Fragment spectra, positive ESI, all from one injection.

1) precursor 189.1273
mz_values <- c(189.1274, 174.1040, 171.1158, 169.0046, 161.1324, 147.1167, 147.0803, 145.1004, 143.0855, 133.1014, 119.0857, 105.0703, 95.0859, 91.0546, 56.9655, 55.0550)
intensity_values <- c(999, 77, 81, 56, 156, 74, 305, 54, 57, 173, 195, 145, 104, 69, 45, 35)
ion <- c("precursor", "C12H14O+•", NA, NA, "C12H17+ (loss of CO)", "C11H15+ (loss of C2H2O)", "C10H11O+ (loss of C3H6)", "C11H13+ (loss of C2H4O)", "C11H11+ (loss of C2H6O)", "C10H13+ (loss of C3H4O)", "C9H11+ (loss of C4H6O)", "C8H9+ (loss of C5H8O)", "C7H11+ (loss of C6H6O)", "C7H7+ (loss of C6H10O)", NA, "C4H7+")
Result: Ion formula C13H17O+; adduct and structure open. Observed at 284 s.

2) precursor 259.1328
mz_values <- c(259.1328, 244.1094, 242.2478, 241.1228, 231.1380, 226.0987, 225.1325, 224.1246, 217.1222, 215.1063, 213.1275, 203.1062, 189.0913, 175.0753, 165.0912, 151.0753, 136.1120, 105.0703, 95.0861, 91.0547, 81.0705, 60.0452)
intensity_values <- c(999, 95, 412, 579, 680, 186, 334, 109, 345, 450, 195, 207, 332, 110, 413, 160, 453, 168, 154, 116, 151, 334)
ion <- c("precursor", "C15H16O3+•", NA, "C16H17O2+ (loss of H2O)", "C15H19O2+ (loss of CO)", "C15H14O2+•", NA, NA, "C14H17O2+ (loss of C2H2O)", "C14H15O2+ (loss of C2H4O)", "C15H17O+ (loss of CH2O2)", "C13H15O2+ (loss of C3H4O)", "C12H13O2+ (loss of C4H6O)", "C11H11O2+ (loss of C5H8O)", "C10H13O2+ (loss of C6H6O)", "C9H11O2+", NA, "C8H9+", "C7H11+", "C7H7+", "C6H9+", NA)
Result: Ion formula C16H19O3+; adduct and structure open. Observed at 302 s.
Structure candidates for C16H20O4 [M+H-H2O]+, most likely first: CC(=CCC1=C(C)C(=O)C(C)=C(C)C1=O)CCC(=O)O 0.22 | Cc1c(C)c(O)c(C=CC2(C)CCC(=O)O2)c(C)c1O 0.14 | none of these 0.64

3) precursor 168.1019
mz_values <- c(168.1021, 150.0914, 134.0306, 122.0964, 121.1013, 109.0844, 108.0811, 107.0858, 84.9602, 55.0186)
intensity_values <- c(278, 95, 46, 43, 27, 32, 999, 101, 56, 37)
ion <- c("precursor", "C9H12NO+ (loss of H2O)", NA, "C8H12N+ (loss of CH2O2)", NA, NA, "C7H10N+ (loss of C2H4O2)", "C8H11+ (loss of CH3NO2)", NA, NA)
Result: Ion formula C9H14NO2+; adduct and structure open. Observed at 292 s.

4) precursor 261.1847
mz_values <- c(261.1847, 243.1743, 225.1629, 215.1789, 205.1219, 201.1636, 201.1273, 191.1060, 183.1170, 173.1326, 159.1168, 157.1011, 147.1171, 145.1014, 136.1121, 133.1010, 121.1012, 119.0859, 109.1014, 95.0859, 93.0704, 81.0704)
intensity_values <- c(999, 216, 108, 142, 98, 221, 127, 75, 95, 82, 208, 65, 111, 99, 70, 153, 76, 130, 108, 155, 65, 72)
ion <- c("precursor", "C17H23O+ (loss of H2O)", NA, "C16H23+ (loss of CH2O2)", "C13H17O2+ (loss of C4H8)", "C15H21+ (loss of C2H4O2)", "C14H17O+ (loss of C3H8O)", "C12H15O2+ (loss of C5H10)", "C14H15+ (loss of C3H10O2)", "C13H17+ (loss of C4H8O2)", "C12H15+", "C12H13+", "C11H15+", "C11H13+", NA, "C10H13+", "C9H13+", "C9H11+", "C8H13+", "C7H11+", "C7H9+", "C6H9+")
Result: Ion formula C17H25O2+; adduct and structure open. Observed at 298 s.

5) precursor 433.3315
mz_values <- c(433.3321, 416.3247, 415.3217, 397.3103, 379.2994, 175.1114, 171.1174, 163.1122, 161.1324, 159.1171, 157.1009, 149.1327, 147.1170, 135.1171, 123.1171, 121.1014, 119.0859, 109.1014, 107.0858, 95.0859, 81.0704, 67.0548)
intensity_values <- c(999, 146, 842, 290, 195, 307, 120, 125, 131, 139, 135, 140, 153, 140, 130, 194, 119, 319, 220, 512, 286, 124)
ion <- c("precursor", NA, "C27H43O3+ (loss of H2O)", "C27H41O2+ (loss of 2 H2O)", NA, "C12H15O+", "C13H15+", "C11H15O+", NA, "C12H15+", "C12H13+", "C11H17+", "C11H15+", "C10H15+", "C9H15+", "C9H13+", "C9H11+", "C8H13+", "C8H11+", "C7H11+", "C6H9+", "C5H7+")
Result: Level 3: related to the [M+H]+ ion of 7-Oxocholesterol, CC(C)CCCC(C)C1CCC2C3C(=O)C=C4CC(O)CCC4(C)C3CCC12C, with +O2 (+31.9898 Da). Ion C27H45O4+, neutral C27H44O4. Suggests two more oxygens. The scaffold is a hypothesis. Observed at 300 s.

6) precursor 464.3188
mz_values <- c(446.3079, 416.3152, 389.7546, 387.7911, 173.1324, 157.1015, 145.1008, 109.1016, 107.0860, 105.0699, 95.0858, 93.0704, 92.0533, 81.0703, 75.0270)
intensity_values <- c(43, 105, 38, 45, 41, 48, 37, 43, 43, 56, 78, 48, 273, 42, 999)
ion <- c("C27H44NO2S+ (loss of H2O)", "C26H42NO3+ (loss of CH4S)", NA, NA, "C13H17+", "C12H13+", NA, "C8H13+", "C8H11+", "C8H9+", "C7H11+", "C7H9+", "C3H10NS+", "C6H9+", "C3H7S+")
Result: Ion C27H46NO3S+, likely [M+H]+ of C27H45NO3S; structure open. Class: Steroids and steroid derivatives. Observed at 294 s.
Structure candidates for C27H45NO3S [M+H]+, most likely first: CSCCNC(=O)CCC(C)C1CCC2C3C(=O)CC4CC(O)CCC4(C)C3CCC12C (in silico) 0.15 | none of these 0.85

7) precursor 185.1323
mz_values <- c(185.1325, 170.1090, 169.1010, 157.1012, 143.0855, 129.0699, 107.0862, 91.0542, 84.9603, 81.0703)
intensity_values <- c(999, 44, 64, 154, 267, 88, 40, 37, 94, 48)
ion <- c("precursor", "C13H14+•", "C13H13+ (loss of CH4)", "C12H13+ (loss of C2H4)", "C11H11+ (loss of C3H6)", "C10H9+ (loss of C4H8)", "C8H11+ (loss of C6H6)", "C7H7+ (loss of C7H10)", NA, "C6H9+")
Result: Ion formula C14H17+; adduct and structure open. Observed at 283 s.

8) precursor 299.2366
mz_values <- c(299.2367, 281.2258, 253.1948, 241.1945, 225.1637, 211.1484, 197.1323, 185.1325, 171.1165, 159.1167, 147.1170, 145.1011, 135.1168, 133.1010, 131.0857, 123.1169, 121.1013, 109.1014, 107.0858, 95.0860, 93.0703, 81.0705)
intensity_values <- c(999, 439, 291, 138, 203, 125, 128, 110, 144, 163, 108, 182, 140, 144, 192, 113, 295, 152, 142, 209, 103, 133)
ion <- c("precursor", "C21H29+ (loss of H2O)", "C19H25+ (loss of C2H6O)", "C18H25+ (loss of C3H6O)", "C17H21+ (loss of C4H10O)", "C16H19+ (loss of C5H12O)", "C15H17+", "C14H17+", "C13H15+", "C12H15+", "C11H15+", "C11H13+", "C10H15+", "C10H13+", "C10H11+", "C9H15+", "C9H13+", "C8H13+", "C8H11+", "C7H11+", "C7H9+", "C6H9+")
Result: Ion formula C21H31O+; adduct and structure open. Class: Steroids and steroid derivatives. Observed at 281 s.

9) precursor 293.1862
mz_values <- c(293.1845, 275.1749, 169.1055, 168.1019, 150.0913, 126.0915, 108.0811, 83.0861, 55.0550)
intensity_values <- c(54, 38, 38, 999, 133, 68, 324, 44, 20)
ion <- c("precursor", NA, NA, "C9H14NO2+", "C9H12NO+", "C7H12NO+", "C7H10N+", "C6H11+", NA)
Result: Ion formula C16H25N2O3+; adduct and structure open. Observed at 291 s.

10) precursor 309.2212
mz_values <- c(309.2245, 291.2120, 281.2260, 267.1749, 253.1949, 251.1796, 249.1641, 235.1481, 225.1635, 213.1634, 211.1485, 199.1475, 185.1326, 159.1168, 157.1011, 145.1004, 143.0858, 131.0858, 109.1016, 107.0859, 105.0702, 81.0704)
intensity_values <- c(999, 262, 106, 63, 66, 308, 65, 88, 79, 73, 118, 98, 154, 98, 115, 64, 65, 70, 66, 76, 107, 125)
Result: No annotation. Observed at 280 s.

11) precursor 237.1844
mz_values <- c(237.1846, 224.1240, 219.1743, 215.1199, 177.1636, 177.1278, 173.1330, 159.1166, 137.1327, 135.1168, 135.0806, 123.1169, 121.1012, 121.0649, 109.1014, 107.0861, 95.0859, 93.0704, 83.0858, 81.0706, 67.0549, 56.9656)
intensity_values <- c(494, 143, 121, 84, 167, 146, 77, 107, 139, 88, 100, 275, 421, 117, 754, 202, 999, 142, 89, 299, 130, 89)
ion <- c("precursor", NA, "C15H23O+ (loss of H2O)", NA, "C13H21+ (loss of C2H4O2)", "C12H17O+ (loss of C3H8O)", "C13H17+ (loss of C2H8O2)", "C12H15+ (loss of C3H10O2)", "C10H17+", "C10H15+", "C9H11O+", "C9H15+", "C9H13+", "C8H9O+", "C8H13+", "C8H11+", "C7H11+", "C7H9+", "C6H11+", "C6H9+", "C5H7+", NA)
Result: Ion C15H25O2+, likely [M+H]+ of C15H24O2; structure open. Observed at 284 s.
Structure candidates for C15H24O2 [M+H]+, most likely first: farnesoic acid, CC(C)=CCCC(C)=CCCC(C)=CC(=O)O 0.09 | Sanghuanglin, C=C1CCCC(C)(C)C1CCC(C)=CC(=O)O 0.05 | none of these 0.86

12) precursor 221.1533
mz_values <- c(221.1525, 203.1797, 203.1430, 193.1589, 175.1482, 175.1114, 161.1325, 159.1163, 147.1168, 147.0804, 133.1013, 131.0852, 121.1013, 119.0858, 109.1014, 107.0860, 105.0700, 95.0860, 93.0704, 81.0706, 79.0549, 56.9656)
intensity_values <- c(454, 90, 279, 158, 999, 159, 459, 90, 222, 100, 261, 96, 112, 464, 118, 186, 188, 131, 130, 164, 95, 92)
ion <- c("precursor", NA, "C14H19O+ (loss of H2O)", "C13H21O+ (loss of CO)", "C13H19+ (loss of CH2O2)", "C12H15O+ (loss of C2H6O)", "C12H17+ (loss of C2H4O2)", "C12H15+ (loss of C2H6O2)", "C11H15+ (loss of C3H6O2)", "C10H11O+ (loss of C4H10O)", "C10H13+ (loss of C4H8O2)", "C10H11+ (loss of C4H10O2)", "C9H13+", "C9H11+", "C8H13+", "C8H11+", "C8H9+", "C7H11+", "C7H9+", "C6H9+", "C6H7+", NA)
Result: Ion formula C14H21O2+; adduct and structure open. Observed at 286 s.

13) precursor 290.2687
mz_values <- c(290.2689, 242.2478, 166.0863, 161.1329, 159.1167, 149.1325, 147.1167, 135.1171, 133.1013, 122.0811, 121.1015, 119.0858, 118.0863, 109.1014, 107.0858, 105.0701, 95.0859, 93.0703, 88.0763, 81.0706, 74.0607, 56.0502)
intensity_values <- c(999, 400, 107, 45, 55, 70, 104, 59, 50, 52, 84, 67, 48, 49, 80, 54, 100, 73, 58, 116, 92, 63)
ion <- c("precursor", "C15H32NO+ (loss of CH4O2)", NA, NA, NA, "C11H17+", "C11H15+", "C10H15+", "C10H13+", "C4H12NO3+", "C9H13+", "C9H11+", "C5H12NO2+", "C8H13+", "C8H11+", "C8H9+", "C7H11+", "C7H9+", "C4H10NO+", "C6H9+", "C3H8NO+", "C3H6N+")
Result: Ion formula probably C16H36NO3+. Observed at 305 s.

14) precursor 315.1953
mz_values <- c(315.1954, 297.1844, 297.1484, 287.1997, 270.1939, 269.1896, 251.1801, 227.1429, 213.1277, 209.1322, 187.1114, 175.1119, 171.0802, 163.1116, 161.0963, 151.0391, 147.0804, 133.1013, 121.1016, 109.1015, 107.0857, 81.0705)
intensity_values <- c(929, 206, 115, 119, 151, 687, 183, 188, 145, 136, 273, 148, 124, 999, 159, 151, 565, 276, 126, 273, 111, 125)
ion <- c("precursor", "C20H25O2+ (loss of H2O)", NA, NA, NA, "C19H25O+ (loss of CH2O2)", "C19H23+ (loss of CH2O2 + H2O)", "C16H19O+ (loss of C4H8O2)", "C15H17O+", "C16H17+", "C13H15O+", "C12H15O+", NA, "C11H15O+", "C11H13O+", NA, "C10H11O+", "C10H13+", "C9H13+", "C8H13+", "C8H11+", "C6H9+")
Result: Level 3: related to the [M+H-H2O]+ ion of 7-hydroxy-1,4a-dimethyl-9-oxo-7-propan-2-yl-2,3,4,4b,5,6,10,10a-octahydrophenanthrene-1-carboxylic acid, CC(C)C1(O)C=C2C(=O)CC3C(C)(C(=O)O)CCCC3(C)C2CC1, with -H2 (-2.0157 Da). That gives C20H27O3+. Treat the relationship as a lead only. Observed at 291 s.

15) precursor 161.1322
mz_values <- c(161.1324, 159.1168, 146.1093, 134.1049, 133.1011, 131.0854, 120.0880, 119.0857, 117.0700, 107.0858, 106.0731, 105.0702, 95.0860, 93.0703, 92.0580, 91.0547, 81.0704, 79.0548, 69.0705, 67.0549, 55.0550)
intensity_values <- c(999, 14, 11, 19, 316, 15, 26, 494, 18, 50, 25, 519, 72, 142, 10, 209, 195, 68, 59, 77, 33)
ion <- c("precursor", NA, NA, NA, "C10H13+ (loss of C2H4)", NA, NA, "C9H11+ (loss of C3H6)", NA, "C8H11+ (loss of C4H6)", NA, "C8H9+ (loss of C4H8)", "C7H11+ (loss of C5H6)", "C7H9+ (loss of C5H8)", NA, "C7H7+ (loss of C5H10)", "C6H9+ (loss of C6H8)", "C6H7+ (loss of C6H10)", "C5H9+ (loss of C7H8)", "C5H7+ (loss of C7H10)", "C4H7+")
Result: Ion formula C12H17+; adduct and structure open. Observed at 305 s.

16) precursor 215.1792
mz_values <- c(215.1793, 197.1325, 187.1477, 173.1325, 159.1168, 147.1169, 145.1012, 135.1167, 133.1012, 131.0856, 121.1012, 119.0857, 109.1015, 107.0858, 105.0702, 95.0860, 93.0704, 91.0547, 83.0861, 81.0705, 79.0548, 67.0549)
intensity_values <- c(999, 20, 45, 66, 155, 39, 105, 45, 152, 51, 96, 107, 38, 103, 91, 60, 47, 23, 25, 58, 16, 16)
ion <- c("precursor", NA, "C14H19+ (loss of C2H4)", "C13H17+ (loss of C3H6)", "C12H15+ (loss of C4H8)", "C11H15+ (loss of C5H8)", "C11H13+ (loss of C5H10)", "C10H15+ (loss of C6H8)", "C10H13+ (loss of C6H10)", "C10H11+ (loss of C6H12)", "C9H13+ (loss of C7H10)", "C9H11+ (loss of C7H12)", "C8H13+", "C8H11+", "C8H9+", "C7H11+", "C7H9+", "C7H7+", "C6H11+", "C6H9+", "C6H7+", "C5H7+")
Result: Ion formula C16H23+; adduct and structure open. Possibly formed in the source. Observed at 306 s.

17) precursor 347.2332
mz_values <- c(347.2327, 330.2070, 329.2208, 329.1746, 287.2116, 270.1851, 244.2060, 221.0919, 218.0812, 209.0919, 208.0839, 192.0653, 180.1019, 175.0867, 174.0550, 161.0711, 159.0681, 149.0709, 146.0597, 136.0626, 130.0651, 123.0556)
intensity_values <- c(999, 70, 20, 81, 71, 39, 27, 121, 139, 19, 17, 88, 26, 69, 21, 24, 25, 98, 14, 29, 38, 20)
ion <- c("precursor", "C20H28NO3+ (loss of NH3)", NA, NA, "C18H27N2O+ (loss of C2H4O2)", "C18H24NO+ (loss of C2H7NO2)", "C17H26N+", "C11H13N2O3+", "C12H12NO3+", "C10H13N2O3+", "C10H12N2O3+•", "C10H10NO3+", "C10H14NO2+", "C10H11N2O+", "C10H8NO2+", "C9H9N2O+", "C10H9NO+•", "C8H9N2O+", "C9H8NO+", "C7H8N2O+•", "C9H8N+", "C6H7N2O+")
Result: Ion C20H31N2O3+, likely [M+H]+ of C20H30N2O3; structure open. Observed at 300 s.

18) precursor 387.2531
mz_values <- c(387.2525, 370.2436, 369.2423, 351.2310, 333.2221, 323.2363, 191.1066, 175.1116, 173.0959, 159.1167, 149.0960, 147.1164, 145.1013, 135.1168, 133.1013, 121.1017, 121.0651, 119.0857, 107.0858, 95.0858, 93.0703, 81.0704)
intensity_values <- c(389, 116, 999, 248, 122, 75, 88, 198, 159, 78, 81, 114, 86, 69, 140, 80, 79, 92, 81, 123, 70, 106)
ion <- c("precursor", NA, "C24H33O3+ (loss of H2O)", NA, "C24H29O+ (loss of 3 H2O)", NA, "C12H15O2+", "C12H15O+", "C12H13O+", "C12H15+", "C10H13O+", "C11H15+", "C11H13+", "C10H15+", "C10H13+", "C9H13+", "C8H9O+", "C9H11+", "C8H11+", "C7H11+", "C7H9+", "C6H9+")
Result: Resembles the [M+H-2H2O]+ spectrum of Muricholic acid (CC(CCC(=O)O)C1CCC2C3C(O)C(O)C4CC(O)CCC4(C)C3CCC12C, m/z 373.2737); the precursor differs by +O -H2. Ion formula C24H35O4+. The link is tentative. Observed at 286 s.

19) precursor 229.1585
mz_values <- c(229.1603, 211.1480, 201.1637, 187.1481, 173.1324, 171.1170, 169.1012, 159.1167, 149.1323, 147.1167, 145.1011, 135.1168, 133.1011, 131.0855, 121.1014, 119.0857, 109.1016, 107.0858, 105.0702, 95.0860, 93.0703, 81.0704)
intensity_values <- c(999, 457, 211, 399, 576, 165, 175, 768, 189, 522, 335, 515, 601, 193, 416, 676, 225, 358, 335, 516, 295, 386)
ion <- c("precursor", "C16H19+ (loss of H2O)", "C15H21+ (loss of CO)", "C14H19+ (loss of C2H2O)", "C13H17+ (loss of C3H4O)", "C13H15+ (loss of C3H6O)", "C13H13+ (loss of C3H8O)", "C12H15+ (loss of C4H6O)", "C11H17+ (loss of C5H4O)", "C11H15+ (loss of C5H6O)", "C11H13+ (loss of C5H8O)", "C10H15+ (loss of C6H6O)", "C10H13+ (loss of C6H8O)", "C10H11+ (loss of C6H10O)", "C9H13+", "C9H11+", "C8H13+", "C8H11+", "C8H9+", "C7H11+", "C7H9+", "C6H9+")
Result: Ion formula C16H21O+; adduct and structure open. Observed at 306 s.

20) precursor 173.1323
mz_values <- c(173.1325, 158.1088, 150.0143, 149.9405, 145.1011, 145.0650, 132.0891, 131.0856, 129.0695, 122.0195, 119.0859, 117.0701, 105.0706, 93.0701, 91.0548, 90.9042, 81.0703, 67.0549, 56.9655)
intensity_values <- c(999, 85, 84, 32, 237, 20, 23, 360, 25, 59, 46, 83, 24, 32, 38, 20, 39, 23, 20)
ion <- c("precursor", "C12H14+•", NA, NA, "C11H13+ (loss of C2H4)", NA, NA, "C10H11+ (loss of C3H6)", "C10H9+ (loss of C3H8)", NA, "C9H11+ (loss of C4H6)", "C9H9+ (loss of C4H8)", "C8H9+ (loss of C5H8)", "C7H9+ (loss of C6H8)", "C7H7+ (loss of C6H10)", NA, "C6H9+ (loss of C7H8)", "C5H7+", NA)
Result: Ion formula C13H17+; adduct and structure open. Possibly formed in the source. Observed at 295 s.

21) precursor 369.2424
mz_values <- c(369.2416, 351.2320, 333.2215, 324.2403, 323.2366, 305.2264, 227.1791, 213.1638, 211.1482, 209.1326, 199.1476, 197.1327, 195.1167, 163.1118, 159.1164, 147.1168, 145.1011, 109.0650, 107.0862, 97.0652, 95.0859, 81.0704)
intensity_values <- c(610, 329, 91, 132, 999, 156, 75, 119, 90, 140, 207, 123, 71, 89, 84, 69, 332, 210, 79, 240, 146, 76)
ion <- c("precursor", "C24H31O2+ (loss of H2O)", "C24H29O+ (loss of 2 H2O)", NA, "C23H31O+ (loss of CH2O2)", "C23H29+ (loss of CH2O2 + H2O)", "C17H23+", "C16H21+", "C16H19+", "C16H17+", "C15H19+", "C15H17+", "C15H15+", "C11H15O+", "C12H15+", "C11H15+", "C11H13+", "C7H9O+", "C8H11+", "C6H9O+", "C7H11+", "C6H9+")
Result: Ion formula C24H33O3+; adduct and structure open. Class: Steroids and steroid derivatives. Observed at 305 s.
Structure candidates for C24H34O4 [M+H-H2O]+, most likely first: 3,12-Dioxochol-4-en-24-oic Acid, CC(CCC(=O)O)C1CCC2C3CCC4=CC(=O)CCC4(C)C3CC(=O)C12C 0.17 | none of these 0.83

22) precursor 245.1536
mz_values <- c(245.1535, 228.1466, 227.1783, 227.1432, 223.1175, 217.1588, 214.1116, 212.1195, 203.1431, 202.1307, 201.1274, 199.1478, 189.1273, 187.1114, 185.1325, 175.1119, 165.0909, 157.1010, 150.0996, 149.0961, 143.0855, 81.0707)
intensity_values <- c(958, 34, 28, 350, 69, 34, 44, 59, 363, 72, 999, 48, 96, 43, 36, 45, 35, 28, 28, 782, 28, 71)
ion <- c("precursor", NA, NA, "C16H19O+ (loss of H2O)", NA, NA, NA, NA, "C14H19O+ (loss of C2H2O)", NA, "C14H17O+ (loss of C2H4O)", "C15H19+ (loss of CH2O2)", "C13H17O+ (loss of C3H4O)", "C13H15O+ (loss of C3H6O)", NA, "C12H15O+ (loss of C4H6O)", NA, NA, NA, "C10H13O+ (loss of C6H8O)", NA, "C6H9+")
Result: Ion formula C16H21O2+; adduct and structure open. Class: Benzopyrans. Observed at 296 s.

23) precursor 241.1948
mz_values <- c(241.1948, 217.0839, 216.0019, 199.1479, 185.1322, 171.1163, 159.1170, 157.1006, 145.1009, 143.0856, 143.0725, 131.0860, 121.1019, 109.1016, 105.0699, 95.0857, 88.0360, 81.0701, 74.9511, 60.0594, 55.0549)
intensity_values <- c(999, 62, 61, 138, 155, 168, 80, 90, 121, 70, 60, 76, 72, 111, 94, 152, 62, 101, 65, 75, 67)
ion <- c("precursor", NA, NA, "C15H19+ (loss of C3H6)", "C14H17+ (loss of C4H8)", "C13H15+ (loss of C5H10)", "C12H15+ (loss of C6H10)", "C12H13+ (loss of C6H12)", "C11H13+ (loss of C7H12)", "C11H11+ (loss of C7H14)", NA, "C10H11+", "C9H13+", "C8H13+", "C8H9+", "C7H11+", NA, "C6H9+", NA, NA, "C4H7+")
Result: Ion formula C18H25+; adduct and structure open. Observed at 285 s.
Structure candidates, most likely first: CC1=CCC2C(C)(CCC3C(C)=CCCC32C)C1=O as [M+H-H2O]+ 0.09 | CC1=CCCC#CC(O)C2=CCC(C)C(C)(CC1)C2 as [M+H-H2O]+ 0.07 | CC1C2C3C4CC5CC6C7C(C)C2(C1(C)C)C73C564 as [M+H]+ 0.05 | none of these 0.79

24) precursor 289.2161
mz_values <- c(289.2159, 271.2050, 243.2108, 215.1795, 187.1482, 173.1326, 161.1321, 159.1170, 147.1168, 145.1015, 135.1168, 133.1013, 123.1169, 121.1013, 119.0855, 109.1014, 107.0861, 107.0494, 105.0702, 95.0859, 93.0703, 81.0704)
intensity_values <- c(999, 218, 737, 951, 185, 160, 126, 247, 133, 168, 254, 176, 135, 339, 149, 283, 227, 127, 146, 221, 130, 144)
ion <- c("precursor", "C19H27O+ (loss of H2O)", "C18H27+ (loss of CH2O2)", "C16H23+ (loss of C3H6O2)", "C14H19+", "C13H17+", "C12H17+", "C12H15+", "C11H15+", "C11H13+", "C10H15+", "C10H13+", "C9H15+", "C9H13+", "C9H11+", "C8H13+", "C8H11+", "C7H7O+", "C8H9+", "C7H11+", "C7H9+", "C6H9+")
Result: Ion formula C19H29O2+; adduct and structure open. Observed at 287 s.

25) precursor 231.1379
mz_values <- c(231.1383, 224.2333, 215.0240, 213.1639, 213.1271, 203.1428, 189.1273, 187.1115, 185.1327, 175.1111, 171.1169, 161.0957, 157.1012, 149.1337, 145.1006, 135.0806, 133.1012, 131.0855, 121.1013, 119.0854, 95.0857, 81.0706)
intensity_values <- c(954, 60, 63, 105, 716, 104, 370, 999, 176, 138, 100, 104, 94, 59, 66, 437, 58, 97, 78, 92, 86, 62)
ion <- c("precursor", NA, NA, NA, "C15H17O+ (loss of H2O)", "C14H19O+ (loss of CO)", "C13H17O+ (loss of C2H2O)", "C13H15O+ (loss of C2H4O)", "C14H17+ (loss of CH2O2)", "C12H15O+ (loss of C3H4O)", "C13H15+ (loss of C2H4O2)", "C11H13O+ (loss of C4H6O)", "C12H13+ (loss of C3H6O2)", NA, "C11H13+ (loss of C4H6O2)", "C9H11O+ (loss of C6H8O)", "C10H13+ (loss of C5H6O2)", "C10H11+", "C9H13+", "C9H11+", "C7H11+", "C6H9+")
Result: Ion formula C15H19O2+; adduct and structure open. Observed at 286 s.

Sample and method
Source: Rattus norvegicus
MS platform: Q Exactive
Material: feces
Strain: Sprague Dawley
Latitude and longitude as deposited: 42.06 N, 87.67 W
Treatment: prebiotic diet (GOS and polydextrose)
Method: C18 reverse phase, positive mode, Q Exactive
Extract: methanol-water methanol-water (1:1)
Time: time point 2
Study: ONR Primary - Stool and Plasma
Accession: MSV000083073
